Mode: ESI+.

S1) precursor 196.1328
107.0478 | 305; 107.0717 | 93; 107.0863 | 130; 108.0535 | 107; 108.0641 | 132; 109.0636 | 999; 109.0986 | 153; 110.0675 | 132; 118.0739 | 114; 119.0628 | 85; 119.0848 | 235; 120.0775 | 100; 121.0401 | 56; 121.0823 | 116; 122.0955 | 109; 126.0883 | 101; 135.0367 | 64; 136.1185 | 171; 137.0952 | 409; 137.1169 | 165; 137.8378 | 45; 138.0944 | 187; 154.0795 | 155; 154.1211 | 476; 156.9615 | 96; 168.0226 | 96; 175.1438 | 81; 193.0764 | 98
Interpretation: Composition C11H18NO2+; not identified further. tR 3.0 min.

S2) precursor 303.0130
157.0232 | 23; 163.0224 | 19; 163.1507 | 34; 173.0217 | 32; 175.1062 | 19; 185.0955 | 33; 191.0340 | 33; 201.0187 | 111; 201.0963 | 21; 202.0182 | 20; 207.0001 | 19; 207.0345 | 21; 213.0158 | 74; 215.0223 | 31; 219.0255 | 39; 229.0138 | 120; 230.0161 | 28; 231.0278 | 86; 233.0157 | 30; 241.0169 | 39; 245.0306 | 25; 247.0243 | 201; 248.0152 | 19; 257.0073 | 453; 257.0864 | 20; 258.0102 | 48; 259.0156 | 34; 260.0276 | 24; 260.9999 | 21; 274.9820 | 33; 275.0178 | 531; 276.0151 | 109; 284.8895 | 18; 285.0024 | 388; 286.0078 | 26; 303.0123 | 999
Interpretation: Neutral losses: CO (carbon monoxide) to 275.0178. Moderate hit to Ellagic acid, O=c1oc2c(O)c(O)cc3c(=O)oc4c(O)c(O)cc1c4c23; C14H6O8 as [M+H]+. The formula is firmer than the structure. tR 3.1 min.

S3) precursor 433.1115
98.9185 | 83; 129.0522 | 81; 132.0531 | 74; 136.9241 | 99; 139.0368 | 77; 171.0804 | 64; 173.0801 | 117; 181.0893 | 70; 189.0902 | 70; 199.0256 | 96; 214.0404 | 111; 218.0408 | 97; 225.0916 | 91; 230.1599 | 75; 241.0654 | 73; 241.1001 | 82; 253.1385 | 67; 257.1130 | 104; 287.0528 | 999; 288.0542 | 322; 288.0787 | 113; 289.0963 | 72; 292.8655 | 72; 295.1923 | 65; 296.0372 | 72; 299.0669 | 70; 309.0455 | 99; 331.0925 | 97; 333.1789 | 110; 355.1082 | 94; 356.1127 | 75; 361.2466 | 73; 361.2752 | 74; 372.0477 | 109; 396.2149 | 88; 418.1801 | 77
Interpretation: Peaks explained: 287.0528 C15H11O6+, 241.1001 C19H13+, 225.0916 C15H13O2+, 173.0801 C8H13O4+. Composition C21H21O10+; not identified further. tR 3.6 min.

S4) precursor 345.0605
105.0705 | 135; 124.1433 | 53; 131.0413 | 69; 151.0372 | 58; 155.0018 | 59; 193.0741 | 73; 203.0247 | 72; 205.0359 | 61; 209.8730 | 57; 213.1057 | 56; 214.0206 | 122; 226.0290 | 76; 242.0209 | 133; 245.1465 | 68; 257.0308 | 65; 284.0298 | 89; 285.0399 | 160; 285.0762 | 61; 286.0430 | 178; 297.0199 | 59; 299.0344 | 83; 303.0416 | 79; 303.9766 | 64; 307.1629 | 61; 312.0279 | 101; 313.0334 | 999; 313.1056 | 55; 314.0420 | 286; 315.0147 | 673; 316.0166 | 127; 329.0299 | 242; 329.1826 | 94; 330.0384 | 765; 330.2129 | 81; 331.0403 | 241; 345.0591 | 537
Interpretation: Fragment formulas: 329.0299 C16H9O8+, 313.0334 C16H9O7+, 285.0399 C15H9O6+, 257.0308 C10H9O8+. Composition C17H13O8+; not identified further. tR 4.5 min.

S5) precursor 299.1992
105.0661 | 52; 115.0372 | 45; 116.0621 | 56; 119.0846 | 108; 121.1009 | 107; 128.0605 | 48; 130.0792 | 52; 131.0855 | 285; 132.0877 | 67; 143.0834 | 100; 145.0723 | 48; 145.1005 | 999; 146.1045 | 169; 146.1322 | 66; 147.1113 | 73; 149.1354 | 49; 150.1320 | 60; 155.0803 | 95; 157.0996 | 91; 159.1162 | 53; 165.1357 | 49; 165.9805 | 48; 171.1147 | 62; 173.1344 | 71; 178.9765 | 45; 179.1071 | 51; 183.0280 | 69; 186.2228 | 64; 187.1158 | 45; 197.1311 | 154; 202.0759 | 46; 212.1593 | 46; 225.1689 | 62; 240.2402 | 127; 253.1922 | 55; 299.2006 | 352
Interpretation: Main product ions: 197.1311 C15H17+, 145.1005 C11H13+, 131.0855 C10H11+. Composition C20H27O2+; not identified further. tR 5.1 min.

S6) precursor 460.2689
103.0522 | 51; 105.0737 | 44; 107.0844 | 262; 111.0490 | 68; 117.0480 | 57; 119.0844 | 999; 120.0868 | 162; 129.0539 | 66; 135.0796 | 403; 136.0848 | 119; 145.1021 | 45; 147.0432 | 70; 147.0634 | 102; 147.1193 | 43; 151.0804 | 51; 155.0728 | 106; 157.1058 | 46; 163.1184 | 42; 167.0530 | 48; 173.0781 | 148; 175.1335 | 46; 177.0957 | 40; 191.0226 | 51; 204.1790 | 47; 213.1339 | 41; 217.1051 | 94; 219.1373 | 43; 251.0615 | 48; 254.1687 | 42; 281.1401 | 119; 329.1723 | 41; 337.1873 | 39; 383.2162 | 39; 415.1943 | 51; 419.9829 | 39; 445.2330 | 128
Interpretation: Main product ions: 217.1051 C10H17O5+, 147.0432 C9H7O2+, 135.0796 C9H11O+, 129.0539 C6H9O3+, 119.0844 C9H11+, 107.0844 C8H11+. Composition C26H38NO6+; not identified further. tR 5.4 min.

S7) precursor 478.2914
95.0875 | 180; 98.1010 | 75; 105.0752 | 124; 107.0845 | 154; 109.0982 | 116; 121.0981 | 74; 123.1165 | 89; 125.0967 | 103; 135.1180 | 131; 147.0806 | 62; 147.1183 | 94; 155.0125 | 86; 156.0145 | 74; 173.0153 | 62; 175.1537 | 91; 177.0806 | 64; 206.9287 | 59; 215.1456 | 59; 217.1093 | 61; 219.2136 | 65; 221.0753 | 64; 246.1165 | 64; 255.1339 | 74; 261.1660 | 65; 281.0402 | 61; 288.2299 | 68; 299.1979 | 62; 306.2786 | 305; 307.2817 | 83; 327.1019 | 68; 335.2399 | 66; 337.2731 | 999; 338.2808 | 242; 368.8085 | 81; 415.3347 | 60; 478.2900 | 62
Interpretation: Fragment formulas: 338.2808 C17H41NO3P+, 337.2731 C21H37O3+, 306.2786 C20H36NO+, 107.0845 C8H11+. Lipid: LPE 18:2 (C23H44NO7P, [M+H]+). tR 5.8 min.

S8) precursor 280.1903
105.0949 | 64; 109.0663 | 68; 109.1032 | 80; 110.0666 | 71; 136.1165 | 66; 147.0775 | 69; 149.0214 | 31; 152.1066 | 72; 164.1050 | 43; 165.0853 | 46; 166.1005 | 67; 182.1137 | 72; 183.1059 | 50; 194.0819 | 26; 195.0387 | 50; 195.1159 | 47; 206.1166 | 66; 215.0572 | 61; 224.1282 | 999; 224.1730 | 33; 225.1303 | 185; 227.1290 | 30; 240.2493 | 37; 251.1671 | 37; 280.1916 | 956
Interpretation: Peaks explained: 224.1282 C12H18NO3+, 152.1066 C9H14NO+. Ion C16H26NO3+, likely [M+H]+ of C16H25NO3; structure open. tR 6.0 min.
Candidates for C16H25NO3 [M+H]+, with the chance of each: Axomadol, COc1cccc(C2(O)CC(O)CCC2CN(C)C)c1, p=43%; something else, p=57%

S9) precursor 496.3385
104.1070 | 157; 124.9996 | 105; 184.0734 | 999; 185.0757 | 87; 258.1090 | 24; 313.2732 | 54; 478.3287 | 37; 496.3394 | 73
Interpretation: Level 3: LPC 16:0 | C24H50NO7P | [M+H]+. tR 6.0 min.

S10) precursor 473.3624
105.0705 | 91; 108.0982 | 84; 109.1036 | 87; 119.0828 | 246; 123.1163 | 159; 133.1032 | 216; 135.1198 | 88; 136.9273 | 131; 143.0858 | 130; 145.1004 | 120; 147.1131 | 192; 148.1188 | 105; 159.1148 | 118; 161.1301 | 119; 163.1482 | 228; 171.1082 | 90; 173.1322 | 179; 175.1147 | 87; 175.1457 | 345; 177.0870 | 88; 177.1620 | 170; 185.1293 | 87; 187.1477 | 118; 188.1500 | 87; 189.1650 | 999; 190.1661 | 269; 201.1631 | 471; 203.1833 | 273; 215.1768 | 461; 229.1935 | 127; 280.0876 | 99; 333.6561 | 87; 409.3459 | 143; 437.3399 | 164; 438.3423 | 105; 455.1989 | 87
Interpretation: Assigned ions: 201.1631 C15H21+, 189.1650 C14H21+. Composition C30H49O4+; not identified further. tR 6.1 min.

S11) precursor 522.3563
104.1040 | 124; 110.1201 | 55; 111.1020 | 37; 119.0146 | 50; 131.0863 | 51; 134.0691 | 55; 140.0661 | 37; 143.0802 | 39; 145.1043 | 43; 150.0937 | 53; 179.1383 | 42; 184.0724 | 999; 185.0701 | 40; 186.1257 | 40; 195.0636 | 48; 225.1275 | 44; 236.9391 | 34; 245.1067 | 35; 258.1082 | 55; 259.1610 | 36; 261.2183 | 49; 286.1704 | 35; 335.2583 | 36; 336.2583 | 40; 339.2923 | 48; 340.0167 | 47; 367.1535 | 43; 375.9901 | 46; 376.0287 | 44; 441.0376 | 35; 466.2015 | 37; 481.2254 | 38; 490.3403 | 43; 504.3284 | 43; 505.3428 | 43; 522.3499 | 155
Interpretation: Fragments: 258.1082 C8H21NO6P+, 184.0724 C5H15NO4P+. Composition C26H53NO7P+; not identified further. Likely class: Glycerophospholipids. tR 6.2 min.

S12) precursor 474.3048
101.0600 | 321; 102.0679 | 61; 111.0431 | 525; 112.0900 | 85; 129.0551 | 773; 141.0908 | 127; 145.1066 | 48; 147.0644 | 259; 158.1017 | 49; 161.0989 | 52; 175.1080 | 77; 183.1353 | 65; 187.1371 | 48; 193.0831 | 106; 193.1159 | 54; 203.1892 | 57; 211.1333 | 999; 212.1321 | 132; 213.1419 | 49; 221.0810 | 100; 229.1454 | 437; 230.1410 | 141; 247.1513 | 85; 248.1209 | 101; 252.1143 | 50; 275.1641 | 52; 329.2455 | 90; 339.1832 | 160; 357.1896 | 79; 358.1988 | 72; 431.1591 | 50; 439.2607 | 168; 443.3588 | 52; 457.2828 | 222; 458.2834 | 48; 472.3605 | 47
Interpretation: Peaks explained: 211.1333 C12H19O3+, 129.0551 C6H9O3+, 111.0431 C6H7O2+. Composition C24H44NO8+; not identified further. tR 6.3 min.

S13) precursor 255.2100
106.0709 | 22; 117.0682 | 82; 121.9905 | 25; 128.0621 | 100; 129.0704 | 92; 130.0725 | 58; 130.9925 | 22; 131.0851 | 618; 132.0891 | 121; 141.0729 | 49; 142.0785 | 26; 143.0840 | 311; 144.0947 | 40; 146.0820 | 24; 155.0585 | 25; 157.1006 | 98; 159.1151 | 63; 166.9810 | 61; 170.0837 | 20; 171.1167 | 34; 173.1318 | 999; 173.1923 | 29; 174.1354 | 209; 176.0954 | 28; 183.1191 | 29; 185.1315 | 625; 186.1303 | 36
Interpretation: Peaks explained: 185.1315 C14H17+, 173.1318 C13H17+, 131.0851 C10H11+. Composition C19H27+; not identified further. tR 6.6 min.
Candidates, with the chance of each: 18-Norabieta-8,11,13-trien-4-ol, CC(C)c1ccc2c(c1)CCC1C(C)(O)CCCC21C as [M+H-H2O]+, p=31%; CC1=CCCC2(C)c3ccc(C(C)C)cc3CCC12 as [M+H]+ (in silico), p=6%; CC1=CCC2(C)c3ccc(C(C)C)cc3CCC2C1 as [M+H]+, p=4%; something else, p=59%

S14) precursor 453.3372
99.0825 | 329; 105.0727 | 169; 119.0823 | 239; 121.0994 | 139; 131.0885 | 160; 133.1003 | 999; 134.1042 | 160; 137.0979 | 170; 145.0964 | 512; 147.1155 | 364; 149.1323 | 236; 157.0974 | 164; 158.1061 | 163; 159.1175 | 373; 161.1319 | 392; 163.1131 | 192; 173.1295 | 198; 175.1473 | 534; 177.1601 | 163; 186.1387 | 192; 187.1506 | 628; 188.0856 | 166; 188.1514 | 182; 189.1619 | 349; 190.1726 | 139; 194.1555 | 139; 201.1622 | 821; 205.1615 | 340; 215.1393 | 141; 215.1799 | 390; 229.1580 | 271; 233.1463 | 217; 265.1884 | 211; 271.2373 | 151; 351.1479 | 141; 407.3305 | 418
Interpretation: Peaks explained: 407.3305 C29H43O+, 215.1799 C16H23+, 201.1622 C15H21+, 175.1473 C13H19+, 161.1319 C12H17+, 133.1003 C10H13+. Composition C30H45O3+; not identified further. tR 6.8 min.

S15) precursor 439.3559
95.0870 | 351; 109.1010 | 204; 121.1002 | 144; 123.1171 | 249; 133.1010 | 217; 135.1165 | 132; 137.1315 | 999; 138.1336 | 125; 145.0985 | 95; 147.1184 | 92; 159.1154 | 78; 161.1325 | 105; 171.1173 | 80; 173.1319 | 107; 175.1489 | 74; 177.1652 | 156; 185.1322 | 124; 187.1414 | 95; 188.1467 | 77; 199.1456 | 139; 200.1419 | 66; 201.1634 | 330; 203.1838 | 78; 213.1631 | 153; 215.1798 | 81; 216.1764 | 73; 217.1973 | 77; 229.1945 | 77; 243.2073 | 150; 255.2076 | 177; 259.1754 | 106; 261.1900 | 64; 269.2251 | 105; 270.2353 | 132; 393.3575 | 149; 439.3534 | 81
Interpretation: Fragment formulas: 213.1631 C16H21+, 201.1634 C15H21+, 137.1315 C10H17+, 133.1010 C10H13+, 123.1171 C9H15+, 109.1010 C8H13+. Composition C30H47O2+; not identified further. tR 7.2 min.
Candidates for C30H48O3 [M+H-H2O]+, with the chance of each: Betulinic Acid, C=C(C)C1CCC2(C(=O)O)CCC3(C)C(CCC4C5(C)CCC(O)C(C)(C)C5CCC43C)C12, p=44%; something else, p=56%

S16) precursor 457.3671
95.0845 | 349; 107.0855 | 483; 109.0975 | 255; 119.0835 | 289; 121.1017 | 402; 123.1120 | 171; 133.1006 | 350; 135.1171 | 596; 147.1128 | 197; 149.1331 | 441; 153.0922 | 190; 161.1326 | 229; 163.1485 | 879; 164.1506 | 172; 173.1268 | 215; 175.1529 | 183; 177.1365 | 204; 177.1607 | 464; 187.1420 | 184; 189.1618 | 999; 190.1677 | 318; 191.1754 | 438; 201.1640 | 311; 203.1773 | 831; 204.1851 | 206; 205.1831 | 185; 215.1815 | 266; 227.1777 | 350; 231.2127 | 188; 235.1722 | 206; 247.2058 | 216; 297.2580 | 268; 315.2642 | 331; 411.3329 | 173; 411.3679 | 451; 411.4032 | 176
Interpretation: Fragment formulas: 203.1773 C15H23+, 189.1618 C14H21+, 163.1485 C12H19+, 135.1171 C10H15+. Composition C30H49O3+; not identified further. Likely class: Prenol lipids. tR 7.2 min.

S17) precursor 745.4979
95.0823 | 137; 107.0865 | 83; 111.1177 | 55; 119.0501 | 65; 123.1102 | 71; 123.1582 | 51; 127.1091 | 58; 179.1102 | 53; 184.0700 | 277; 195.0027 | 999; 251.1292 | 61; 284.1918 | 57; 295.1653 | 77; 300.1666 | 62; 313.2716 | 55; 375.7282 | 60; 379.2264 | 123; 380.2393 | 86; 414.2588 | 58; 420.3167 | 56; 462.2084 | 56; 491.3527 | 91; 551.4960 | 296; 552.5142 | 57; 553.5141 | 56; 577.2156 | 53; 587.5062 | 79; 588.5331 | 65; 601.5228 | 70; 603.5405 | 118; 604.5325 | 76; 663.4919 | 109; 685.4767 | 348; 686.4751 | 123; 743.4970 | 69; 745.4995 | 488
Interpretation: Assigned ions: 195.0027 C3H9NaO6P+, 107.0865 C8H11+. Best ion formula, uncertain: C38H75NaO10P+. tR 8.5 min.

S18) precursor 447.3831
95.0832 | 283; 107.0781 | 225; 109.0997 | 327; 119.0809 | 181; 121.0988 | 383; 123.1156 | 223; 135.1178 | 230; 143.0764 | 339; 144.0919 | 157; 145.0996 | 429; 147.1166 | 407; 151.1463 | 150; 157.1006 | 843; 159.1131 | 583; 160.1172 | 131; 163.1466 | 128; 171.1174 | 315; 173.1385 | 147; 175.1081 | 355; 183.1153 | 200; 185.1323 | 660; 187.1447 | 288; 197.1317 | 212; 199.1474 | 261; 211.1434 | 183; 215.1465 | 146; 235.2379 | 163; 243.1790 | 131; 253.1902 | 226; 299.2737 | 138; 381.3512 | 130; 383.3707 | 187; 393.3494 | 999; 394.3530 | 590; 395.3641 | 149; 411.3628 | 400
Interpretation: Main product ions: 393.3494 C29H45+, 185.1323 C14H17+, 157.1006 C12H13+. Composition C29H51O3+; not identified further. tR 9.6 min.
Candidates for C29H50O3 [M+H]+, with the chance of each: 3,7,16-Trihydroxystigmast-5-ene, CCC(CCC(C)C1C(O)CC2C3C(O)C=C4CC(O)CCC4(C)C3CCC21C)C(C)C, p=10%; Stigmastentriol, CCC(CC(O)C(C)C1CCC2C3C(O)C=C4CC(O)CCC4(C)C3CCC12C)C(C)C, p=8%; CCC(CCC(C)(O)C1CCC2C3C(O)C=C4CC(O)CCC4(C)C3CCC21C)C(C)C, p=3%; something else, p=79%

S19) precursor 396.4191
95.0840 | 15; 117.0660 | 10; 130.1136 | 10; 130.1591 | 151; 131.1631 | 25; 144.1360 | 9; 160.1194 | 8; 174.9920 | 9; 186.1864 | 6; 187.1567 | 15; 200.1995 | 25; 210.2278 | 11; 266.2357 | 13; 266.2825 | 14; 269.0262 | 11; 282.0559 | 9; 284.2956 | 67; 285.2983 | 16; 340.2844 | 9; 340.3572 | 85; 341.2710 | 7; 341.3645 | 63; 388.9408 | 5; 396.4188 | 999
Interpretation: Fragment formulas: 340.3572 C22H46NO+, 130.1591 C8H20N+. Ion C26H54NO+, likely [M+H]+ of C26H53NO; structure open. tR 9.8 min.
Candidates for C26H53NO [M+H]+, with the chance of each: N,N-dibutyloctadecanamide, CCCCCCCCCCCCCCCCCC(=O)N(CCCC)CCCC, p=24%; N,N-bis(2-methylpropyl)octadecanamide, CCCCCCCCCCCCCCCCCC(=O)N(CC(C)C)CC(C)C, p=21%; N,N-di(butan-2-yl)octadecanamide, CCCCCCCCCCCCCCCCCC(=O)N(C(C)CC)C(C)CC, p=4%; something else, p=51%

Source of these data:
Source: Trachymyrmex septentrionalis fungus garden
MS platform: maXis
Preparation in this study: Fungus garden extracted with DCM:MeOH 2:1; UPLC on Kinetex 1.7 um C18 column (50x2.1 mm) with maXis Q-TOF (Bruker) ESI MS/MS.
Method: C18 UHPLC, maXis Q-TOF ESI
Material: fungus garden
Extract: DCM:MeOH 2:1
Study: 20180213 NSF FGA metadata MassIVE
